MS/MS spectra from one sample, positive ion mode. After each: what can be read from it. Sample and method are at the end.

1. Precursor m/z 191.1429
+++ (>50%) at m/z 191.1431 [precursor],133.1013 [C10H13+].
++ (10-50%) at m/z 173.1325 [C13H17+],107.0860 [C8H11+],135.0806 [C9H11O+],105.0703 [C8H9+],121.1014 [C9H13+],131.0857 [C10H11+],109.1016 [C8H13+],69.0343 [C4H5O+],145.1012 [C11H13+],109.0651 [C7H9O+],95.0861 [C7H11+],93.0704 [C7H9+].
Result: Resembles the [M+H-H2O]+ spectrum of 1-methyl-4-(6-methylhept-5-en-2-yl)-2,3-dioxabicyclo[2.2.2]oct-5-ene (CC(C)=CCCC(C)C12C=CC(C)(CC1)OO2, m/z 219.1743); the precursor differs by -C2H4. That gives C13H19O+. Treat the relationship as a lead only. Collision energy 27.5.

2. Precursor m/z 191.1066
+++ (>50%) at m/z 191.1066 [precursor].
++ (10-50%) at m/z 173.0961 [C12H13O+],145.0648 [C10H9O+],160.0883 [C11H12O+•],107.0495 [C7H7O+],145.1012 [C11H13+],161.0961 [C11H13O+].
+ (<10%) at m/z 117.0702 [C9H9+],103.0546 [C8H7+],91.0547 [C7H7+],131.0492 [C9H7O+],109.0652 [C7H9O+],105.0703 [C8H9+],131.0857 [C10H11+].
Result: The ion is C12H15O2+. (p = 0.99). Collision energy 27.5.

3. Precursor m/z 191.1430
+++ (>50%) at m/z 107.0859 [C8H11+],95.0860 [C7H11+],93.0704 [C7H9+],121.1015 [C9H13+],135.1170 [C10H15+],191.1432 [precursor],109.1015 [C8H13+].
++ (10-50%) at m/z 173.1324 [C13H17+],81.0706 [C6H9+],69.0707 [C5H9+],149.1326 [C11H17+],91.0548 [C7H7+],105.0702 [C8H9+],79.0549 [C6H7+].
Result: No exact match. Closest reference: b-Caryophyllene oxide, C=C1CCC2OC2(C)CCC2C1CC2(C)C ([M+H]+ 221.1900), shifted by -30.0470 (-C2H6). Ion C13H19O+, neutral C13H18O. The scaffold is a hypothesis. Collision energy 27.5.

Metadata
Species named by the depositors: Solidago canadensis
Acquired on: Q Exactive
Project: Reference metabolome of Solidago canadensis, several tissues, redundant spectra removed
